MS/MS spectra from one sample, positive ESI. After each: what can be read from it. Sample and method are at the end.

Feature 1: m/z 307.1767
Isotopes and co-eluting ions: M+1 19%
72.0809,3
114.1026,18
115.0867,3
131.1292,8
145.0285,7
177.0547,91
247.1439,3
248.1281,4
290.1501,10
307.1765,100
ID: [M+H]+ of Feruloyl agmatine (C15H22N4O3); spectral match. COc1cc(C=CC(=O)NCCCCN=C(N)N)ccc1O. Class: Cinnamic acids and derivatives. Retention time: 5.5 min. Collision energy 30.
Assigned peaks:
  m/z 307.1765 precursor
  m/z 177.0547 C10H9O3+ feruloyl acylium
  m/z 145.0285 C9H5O2+
  m/z 131.1292 C5H15N4+
  m/z 114.1026 C5H12N3+
  m/z 72.0809 C4H10N+

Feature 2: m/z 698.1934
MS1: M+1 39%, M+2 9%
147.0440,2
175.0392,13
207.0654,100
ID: Ion C30H36NO18+, likely [M+NH4]+ of C30H32O18; structure open. Confidence 0.87. Retention time: 5.5 min. Collision energy 30.
Assigned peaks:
  m/z 207.0654 C11H11O4+
  m/z 175.0392 C10H7O3+

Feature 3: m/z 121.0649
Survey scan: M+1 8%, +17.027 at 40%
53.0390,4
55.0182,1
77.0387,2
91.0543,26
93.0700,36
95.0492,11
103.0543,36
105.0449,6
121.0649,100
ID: Composition C8H9O+; not identified further. Confidence 1.00. Retention time: 5.5 min. Collision energy 30.
Assigned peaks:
  m/z 121.0649 precursor
  m/z 103.0543 C8H7+
  m/z 95.0492 C6H7O+
  m/z 93.0700 C7H9+
  m/z 91.0543 C7H7+
  m/z 77.0387 C6H5+
  m/z 53.0390 C4H5+

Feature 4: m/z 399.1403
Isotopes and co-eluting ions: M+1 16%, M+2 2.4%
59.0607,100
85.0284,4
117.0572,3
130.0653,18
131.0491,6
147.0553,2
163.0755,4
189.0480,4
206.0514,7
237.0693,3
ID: Composition C17H23N2O9+; not identified further. This ion alone may not settle the call. Confidence 0.95. Retention time: 5.5 min. Collision energy 30.
Assigned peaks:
  m/z 163.0755 C10H11O2+
  m/z 131.0491 C9H7O+
  m/z 130.0653 C9H8N+
  m/z 59.0607 C2H7N2+

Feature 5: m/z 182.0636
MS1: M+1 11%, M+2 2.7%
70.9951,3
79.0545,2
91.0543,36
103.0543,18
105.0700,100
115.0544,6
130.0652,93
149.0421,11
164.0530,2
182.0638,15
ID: Composition C9H12NOS+; not identified further. Likely class: Benzene and substituted derivatives. Confidence 1.00. Retention time: 5.5 min. Collision energy 30.
Assigned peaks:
  m/z 182.0638 precursor
  m/z 130.0652 C9H8N+
  m/z 115.0544 C9H7+
  m/z 105.0700 C8H9+
  m/z 103.0543 C8H7+
  m/z 91.0543 C7H7+

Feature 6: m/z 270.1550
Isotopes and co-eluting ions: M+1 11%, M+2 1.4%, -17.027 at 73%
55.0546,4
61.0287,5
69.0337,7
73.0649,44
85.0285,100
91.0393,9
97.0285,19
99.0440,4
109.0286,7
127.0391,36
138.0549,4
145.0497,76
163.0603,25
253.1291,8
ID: Ion C10H24NO7+, likely [M+NH4]+ of C10H20O7; structure open. Confidence 0.99. Retention time: 5.5 min. Collision energy 30.
Chance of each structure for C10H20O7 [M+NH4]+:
  2,3-Butanediol glucoside, CC(O)C(C)OC1OC(CO)C(O)C(O)C1O, p=0.08
  2-(3-hydroxybutoxy)-6-(hydroxymethyl)oxane-3,4,5-triol, CC(O)CCOC1OC(CO)C(O)C(O)C1O, p=0.05
  other, p=0.87
Assigned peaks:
  m/z 253.1291 C10H21O7+
  m/z 145.0497 C6H9O4+
  m/z 127.0391 C6H7O3+
  m/z 109.0286 C6H5O2+
  m/z 97.0285 C5H5O2+
  m/z 91.0393 C3H7O3+
  m/z 85.0285 C4H5O2+
  m/z 73.0649 C4H9O+
  m/z 69.0337 C4H5O+
  m/z 61.0287 C2H5O2+
  m/z 55.0546 C4H7+

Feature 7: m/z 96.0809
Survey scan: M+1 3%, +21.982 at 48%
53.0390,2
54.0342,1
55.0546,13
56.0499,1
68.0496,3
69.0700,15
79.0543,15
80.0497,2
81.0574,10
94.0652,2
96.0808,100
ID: Composition C6H10N+; not identified further. May be an in-source fragment. Confidence 1.00. Retention time: 5.5 min. Collision energy 30.
Assigned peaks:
  m/z 96.0808 precursor
  m/z 80.0497 C5H6N+
  m/z 79.0543 C6H7+
  m/z 69.0700 C5H9+
  m/z 68.0496 C4H6N+
  m/z 56.0499 C3H6N+
  m/z 55.0546 C4H7+
  m/z 53.0390 C4H5+

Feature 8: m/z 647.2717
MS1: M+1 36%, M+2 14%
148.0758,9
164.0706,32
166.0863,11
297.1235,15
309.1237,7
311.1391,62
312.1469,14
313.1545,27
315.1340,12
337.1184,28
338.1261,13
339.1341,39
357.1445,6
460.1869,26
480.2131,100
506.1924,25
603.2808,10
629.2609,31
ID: Ion C34H39N4O9+, likely [M+H]+ of C34H38N4O9; structure open. Likely class: Tetrapyrroles and derivatives. Confidence 0.97. Retention time: 5.5 min. Collision energy 30.
Assigned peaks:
  m/z 629.2609 C34H37N4O8+
  m/z 603.2808 C33H39N4O7+
  m/z 506.1924 C27H28N3O7+
  m/z 480.2131 C26H30N3O6+
  m/z 460.1869 C26H26N3O5+
  m/z 357.1445 C19H21N2O5+
  m/z 339.1341 C19H19N2O4+
  m/z 338.1261 C19H18N2O4+•
  m/z 337.1184 C19H17N2O4+
  m/z 315.1340 C17H19N2O4+
  m/z 313.1545 C18H21N2O3+
  m/z 312.1469 C18H20N2O3+•
  m/z 311.1391 C18H19N2O3+
  m/z 309.1237 C18H17N2O3+
  m/z 297.1235 C17H17N2O3+
  m/z 166.0863 C9H12NO2+
  m/z 164.0706 C9H10NO2+
  m/z 148.0758 C9H10NO+

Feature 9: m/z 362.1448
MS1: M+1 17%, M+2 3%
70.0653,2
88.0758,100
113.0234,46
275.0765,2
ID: Tentative composition C15H24NO9+. Confidence 0.67. Retention time: 5.5 min. Collision energy 30.
Assigned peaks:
  m/z 113.0234 C5H5O3+
  m/z 88.0758 C4H10NO+

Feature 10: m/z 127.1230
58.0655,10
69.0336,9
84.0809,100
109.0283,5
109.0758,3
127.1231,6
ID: Composition C7H15N2+; not identified further. Confidence 0.99. Retention time: 5.5 min. Collision energy 30.
Assigned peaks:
  m/z 127.1231 precursor
  m/z 84.0809 C5H10N+
  m/z 58.0655 C3H8N+

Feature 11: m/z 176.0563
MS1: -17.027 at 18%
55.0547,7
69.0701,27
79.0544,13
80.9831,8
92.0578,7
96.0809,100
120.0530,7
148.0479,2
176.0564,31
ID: Ion C7H14NS2+, likely [M+H]+ of C7H13NS2; structure open. Confidence 0.92. Retention time: 5.5 min. Collision energy 30.
Chance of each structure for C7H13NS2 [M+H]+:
  CSSCCCCCC#N (in silico), p=0.16
  other, p=0.84
Assigned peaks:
  m/z 176.0564 precursor
  m/z 96.0809 C6H10N+
  m/z 80.9831 CH5S2+
  m/z 79.0544 C6H7+
  m/z 69.0701 C5H9+
  m/z 55.0547 C4H7+

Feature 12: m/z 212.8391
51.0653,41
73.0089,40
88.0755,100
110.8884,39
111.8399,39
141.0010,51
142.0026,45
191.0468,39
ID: Unknown. Retention time: 5.6 min. Collision energy 30.

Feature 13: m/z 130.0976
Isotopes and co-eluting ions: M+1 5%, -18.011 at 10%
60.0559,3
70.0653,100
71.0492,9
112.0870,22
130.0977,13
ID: Composition C5H12N3O+; not identified further. May be an in-source fragment. Confidence 1.00. Retention time: 5.6 min. Collision energy 30.
Assigned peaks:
  m/z 130.0977 precursor
  m/z 112.0870 C5H10N3+
  m/z 71.0492 C4H7O+
  m/z 70.0653 C4H8N+

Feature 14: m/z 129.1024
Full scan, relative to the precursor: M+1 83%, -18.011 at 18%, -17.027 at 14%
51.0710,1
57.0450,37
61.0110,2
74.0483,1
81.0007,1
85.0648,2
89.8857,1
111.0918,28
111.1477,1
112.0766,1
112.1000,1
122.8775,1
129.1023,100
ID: No annotation. Retention time: 5.6 min. Collision energy 30.

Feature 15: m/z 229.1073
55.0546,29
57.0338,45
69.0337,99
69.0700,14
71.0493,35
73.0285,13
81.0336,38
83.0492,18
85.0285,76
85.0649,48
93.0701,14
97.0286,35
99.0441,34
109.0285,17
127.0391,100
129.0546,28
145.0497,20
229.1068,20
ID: Composition C11H17O5+; not identified further. Confidence 0.99. Retention time: 5.6 min. Collision energy 30.
Assigned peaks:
  m/z 229.1068 precursor
  m/z 145.0497 C6H9O4+
  m/z 129.0546 C6H9O3+
  m/z 127.0391 C6H7O3+
  m/z 109.0285 C6H5O2+
  m/z 99.0441 C5H7O2+
  m/z 97.0286 C5H5O2+
  m/z 93.0701 C7H9+
  m/z 85.0649 C5H9O+
  m/z 85.0285 C4H5O2+
  m/z 83.0492 C5H7O+
  m/z 81.0336 C5H5O+
  m/z 73.0285 C3H5O2+
  m/z 71.0493 C4H7O+
  m/z 69.0700 C5H9+
  m/z 69.0337 C4H5O+
  m/z 57.0338 C3H5O+
  m/z 55.0546 C4H7+

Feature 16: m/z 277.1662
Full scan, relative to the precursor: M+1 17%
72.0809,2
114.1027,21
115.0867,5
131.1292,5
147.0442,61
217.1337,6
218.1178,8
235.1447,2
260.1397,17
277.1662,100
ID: Formula C14H20N4O2, ion [M+H]+. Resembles Coumaroyl agmatine (NC(N)=NCCCCNC(=O)C=Cc1ccc(O)cc1) but not peak for peak; possibly an isomer. Belongs to Phenylpropanoids and polyketides / Cinnamic acids and derivatives. Retention time: 5.6 min. Collision energy 30.
Assigned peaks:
  m/z 277.1662 precursor
  m/z 260.1397 C14H18N3O2+
  m/z 235.1447 C13H19N2O2+
  m/z 218.1178 C13H16NO2+
  m/z 217.1337 C13H17N2O+
  m/z 147.0442 C9H7O2+
  m/z 131.1292 C5H15N4+
  m/z 115.0867 C5H11N2O+
  m/z 114.1027 C5H12N3+
  m/z 72.0809 C4H10N+

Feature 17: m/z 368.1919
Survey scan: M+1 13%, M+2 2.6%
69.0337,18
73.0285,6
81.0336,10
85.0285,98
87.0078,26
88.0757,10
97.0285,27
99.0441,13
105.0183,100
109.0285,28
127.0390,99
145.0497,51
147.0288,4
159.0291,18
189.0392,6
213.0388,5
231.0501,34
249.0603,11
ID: Ion C15H30NO9+, likely [M+NH4]+ of C15H26O9; structure open. Likely class: Fatty Acyls. Confidence 1.00. Retention time: 5.6 min. Collision energy 30.
Chance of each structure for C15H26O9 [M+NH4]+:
  CCCCCCOC1OC(COC(=O)CC(=O)O)C(O)C(O)C1O (in silico), p=0.18
  other, p=0.82
Assigned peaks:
  m/z 189.0392 C7H9O6+
  m/z 159.0291 C6H7O5+
  m/z 147.0288 C5H7O5+
  m/z 145.0497 C6H9O4+
  m/z 127.0390 C6H7O3+
  m/z 109.0285 C6H5O2+
  m/z 105.0183 C3H5O4+
  m/z 99.0441 C5H7O2+
  m/z 97.0285 C5H5O2+
  m/z 87.0078 C3H3O3+
  m/z 85.0285 C4H5O2+
  m/z 81.0336 C5H5O+
  m/z 73.0285 C3H5O2+
  m/z 69.0337 C4H5O+

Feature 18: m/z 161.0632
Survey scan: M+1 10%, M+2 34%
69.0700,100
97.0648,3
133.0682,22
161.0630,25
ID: Tentative composition C7H13O2S+. Confidence 0.67. Retention time: 5.6 min. Collision energy 30.
Assigned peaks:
  m/z 161.0630 precursor
  m/z 133.0682 C6H13OS+
  m/z 69.0700 C5H9+

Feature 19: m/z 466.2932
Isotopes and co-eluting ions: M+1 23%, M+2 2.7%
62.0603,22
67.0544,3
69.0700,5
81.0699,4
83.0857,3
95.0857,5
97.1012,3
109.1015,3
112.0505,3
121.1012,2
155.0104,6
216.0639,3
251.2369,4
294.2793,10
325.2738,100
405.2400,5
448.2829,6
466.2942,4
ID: [M+H]+ of LPE 17:1, C22H44NO7P (rule-based lipid annotation). Retention time: 5.7 min. Collision energy 30.
Assigned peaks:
  m/z 466.2942 precursor
  m/z 448.2829 C22H43NO6P+
  m/z 405.2400 C20H38O6P+
  m/z 325.2738 C20H37O3+
  m/z 294.2793 C19H36NO+
  m/z 155.0104 C3H8O5P+
  m/z 95.0857 C7H11+
  m/z 81.0699 C6H9+
  m/z 69.0700 C5H9+
  m/z 62.0603 C2H8NO+

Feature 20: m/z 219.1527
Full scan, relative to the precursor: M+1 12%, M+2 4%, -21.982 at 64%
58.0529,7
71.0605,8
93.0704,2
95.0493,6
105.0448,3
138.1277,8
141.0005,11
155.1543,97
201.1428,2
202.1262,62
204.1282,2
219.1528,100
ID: Ion C10H23N2OS+, likely [M+H]+ of C10H22N2OS; structure open. Confidence 1.00. Retention time: 5.7 min. Collision energy 30.
Chance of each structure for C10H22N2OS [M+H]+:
  C[S+]([O-])CCCCCCCCC(=N)N (in silico), p=0.19
  C[S+]([O-])CCCCCCCCC=NN (in silico), p=0.03
  other, p=0.78
Assigned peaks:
  m/z 219.1528 precursor
  m/z 202.1262 C10H20NOS+
  m/z 155.1543 C9H19N2+
  m/z 138.1277 C9H16N+
  m/z 95.0493 C6H7O+
  m/z 71.0605 C3H7N2+

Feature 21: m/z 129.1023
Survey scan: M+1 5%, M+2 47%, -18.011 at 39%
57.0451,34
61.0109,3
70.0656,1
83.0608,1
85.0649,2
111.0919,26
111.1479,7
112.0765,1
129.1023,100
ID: Composition C6H13N2O+; not identified further. Confidence 0.99. Retention time: 5.7 min. Collision energy 30.
Assigned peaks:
  m/z 129.1023 precursor
  m/z 112.0765 C6H10NO+
  m/z 111.0919 C6H11N2+
  m/z 85.0649 C5H9O+
  m/z 70.0656 C4H8N+
  m/z 57.0451 C2H5N2+

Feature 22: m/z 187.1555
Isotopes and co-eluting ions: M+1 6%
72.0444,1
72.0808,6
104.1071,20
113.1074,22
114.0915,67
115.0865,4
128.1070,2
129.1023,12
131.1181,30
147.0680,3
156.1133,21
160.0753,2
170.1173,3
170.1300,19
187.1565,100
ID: Ion C8H19N4O+, likely [M+H]+ of C8H18N4O; structure open. Likely class: Carboxylic acids and derivatives. Confidence 0.95. Retention time: 5.7 min. Collision energy 30.
Chance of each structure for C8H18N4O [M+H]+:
  CN=C(N)NCCCCNC(C)=O (in silico), p=0.13
  other, p=0.87
Assigned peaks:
  m/z 187.1565 precursor
  m/z 156.1133 C7H14N3O+
  m/z 131.1181 C6H15N2O+
  m/z 129.1023 C6H13N2O+
  m/z 115.0865 C5H11N2O+
  m/z 114.0915 C6H12NO+
  m/z 113.1074 C6H13N2+
  m/z 104.1071 C5H14NO+
  m/z 72.0808 C4H10N+

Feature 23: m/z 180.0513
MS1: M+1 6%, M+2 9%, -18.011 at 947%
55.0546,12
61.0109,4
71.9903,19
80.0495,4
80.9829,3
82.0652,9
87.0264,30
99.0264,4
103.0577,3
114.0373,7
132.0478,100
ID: Composition C6H14NOS2+; not identified further. Confidence 1.00. Retention time: 5.7 min. Collision energy 30.
Assigned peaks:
  m/z 132.0478 C5H10NOS+
  m/z 114.0373 C5H8NS+
  m/z 99.0264 C5H7S+
  m/z 87.0264 C4H7S+
  m/z 82.0652 C5H8N+
  m/z 80.0495 C5H6N+
  m/z 71.9903 C2H2NS+
  m/z 55.0546 C4H7+

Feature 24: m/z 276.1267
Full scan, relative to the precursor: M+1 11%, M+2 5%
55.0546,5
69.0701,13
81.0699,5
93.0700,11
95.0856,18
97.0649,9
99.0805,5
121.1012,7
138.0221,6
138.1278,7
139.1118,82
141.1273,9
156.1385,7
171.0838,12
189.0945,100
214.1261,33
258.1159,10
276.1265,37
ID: Composition C12H22NO4S+; not identified further. Likely class: Carboxylic acids and derivatives. Confidence 0.97. Retention time: 5.7 min. Collision energy 30.
Assigned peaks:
  m/z 276.1265 precursor
  m/z 258.1159 C12H20NO3S+
  m/z 214.1261 C11H20NOS+
  m/z 189.0945 C9H17O2S+
  m/z 171.0838 C9H15OS+
  m/z 156.1385 C9H18NO+
  m/z 141.1273 C9H17O+
  m/z 139.1118 C9H15O+
  m/z 138.1278 C9H16N+
  m/z 138.0221 C3H8NO3S+
  m/z 121.1012 C9H13+
  m/z 99.0805 C6H11O+
  m/z 97.0649 C6H9O+
  m/z 95.0856 C7H11+
  m/z 93.0700 C7H9+
  m/z 81.0699 C6H9+
  m/z 69.0701 C5H9+
  m/z 55.0546 C4H7+

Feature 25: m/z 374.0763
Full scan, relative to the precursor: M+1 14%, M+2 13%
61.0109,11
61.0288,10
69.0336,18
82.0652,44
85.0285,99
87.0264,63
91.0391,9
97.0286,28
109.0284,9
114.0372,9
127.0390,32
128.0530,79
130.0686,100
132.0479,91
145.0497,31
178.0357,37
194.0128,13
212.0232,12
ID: Ion C12H24NO6S3+, likely [M+H]+ of C12H23NO6S3; structure open. Likely class: Organooxygen compounds. Confidence 0.93. Retention time: 5.7 min. Collision energy 30.
Chance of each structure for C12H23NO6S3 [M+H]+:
  CSCCCCC(=NSO)SC1OC(CO)C(O)C(O)C1O (in silico), p=0.11
  other, p=0.89
Assigned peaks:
  m/z 212.0232 C6H14NOS3+
  m/z 194.0128 C5H8NO5S+
  m/z 145.0497 C6H9O4+
  m/z 132.0479 C5H10NOS+
  m/z 130.0686 C6H12NS+
  m/z 128.0530 C6H10NS+
  m/z 127.0390 C6H7O3+
  m/z 114.0372 C5H8NS+
  m/z 109.0284 C6H5O2+
  m/z 97.0286 C5H5O2+
  m/z 91.0391 C3H7O3+
  m/z 87.0264 C4H7S+
  m/z 85.0285 C4H5O2+
  m/z 82.0652 C5H8N+
  m/z 69.0336 C4H5O+
  m/z 61.0288 C2H5O2+
  m/z 61.0109 C2H5S+

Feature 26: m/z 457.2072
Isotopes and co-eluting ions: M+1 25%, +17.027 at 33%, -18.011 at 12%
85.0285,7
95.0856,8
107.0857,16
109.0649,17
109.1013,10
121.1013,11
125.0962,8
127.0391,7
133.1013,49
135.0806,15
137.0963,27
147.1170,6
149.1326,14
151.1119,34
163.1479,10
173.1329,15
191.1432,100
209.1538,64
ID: Ion C22H33O10+, likely [M+H]+ of C22H32O10; structure open. Likely class: Fatty Acyls. Confidence 0.95. Retention time: 5.7 min. Collision energy 30.
Chance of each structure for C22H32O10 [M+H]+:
  CC1=CC(=O)CC(C)(C)C1C=CC(C)OC1OC(COC(=O)CC(=O)O)C(O)C(O)C1O (in silico), p=0.19
  other, p=0.81
Assigned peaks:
  m/z 209.1538 C13H21O2+
  m/z 191.1432 C13H19O+
  m/z 173.1329 C13H17+
  m/z 163.1479 C12H19+
  m/z 151.1119 C10H15O+
  m/z 149.1326 C11H17+
  m/z 147.1170 C11H15+
  m/z 137.0963 C9H13O+
  m/z 135.0806 C9H11O+
  m/z 133.1013 C10H13+
  m/z 127.0391 C6H7O3+
  m/z 125.0962 C8H13O+
  m/z 121.1013 C9H13+
  m/z 109.1013 C8H13+
  m/z 109.0649 C7H9O+
  m/z 107.0857 C8H11+
  m/z 95.0856 C7H11+
  m/z 85.0285 C4H5O2+

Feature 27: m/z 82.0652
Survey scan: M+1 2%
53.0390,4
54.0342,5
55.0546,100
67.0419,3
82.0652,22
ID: Composition C5H8N+; not identified further. Likely class: Organonitrogen compounds. Confidence 1.00. Retention time: 5.7 min. Collision energy 30.
Assigned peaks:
  m/z 82.0652 precursor
  m/z 55.0546 C4H7+
  m/z 54.0342 C3H4N+
  m/z 53.0390 C4H5+

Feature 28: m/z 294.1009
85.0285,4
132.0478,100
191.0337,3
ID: Ion C11H20NO6S+, likely [M+H]+ of C11H19NO6S; structure open. Confidence 0.91. Retention time: 5.7 min. Collision energy 30.
Chance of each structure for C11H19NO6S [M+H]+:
  3-butenyldesulfoglucosinolate, C=CCCC(=NO)SC1OC(CO)C(O)C(O)C1O, p=0.46
  other, p=0.54
Assigned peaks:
  m/z 132.0478 C5H10NOS+
  m/z 85.0285 C4H5O2+

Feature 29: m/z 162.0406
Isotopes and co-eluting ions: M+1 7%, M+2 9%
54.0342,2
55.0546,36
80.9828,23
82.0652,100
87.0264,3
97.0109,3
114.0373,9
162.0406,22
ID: Composition C6H12NS2+; not identified further. Confidence 0.99. Retention time: 5.7 min. Collision energy 30.
Assigned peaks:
  m/z 162.0406 precursor
  m/z 114.0373 C5H8NS+
  m/z 82.0652 C5H8N+
  m/z 80.9828 CH5S2+
  m/z 55.0546 C4H7+

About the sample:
Species: Arabidopsis thaliana
MS platform: Thermo Q Exactive HF hybrid Orbitrap
Method: HILIC amide, positive mode
Material: plant tissue
Dataset: Arabidopsis Nit1 knockout metabolomics
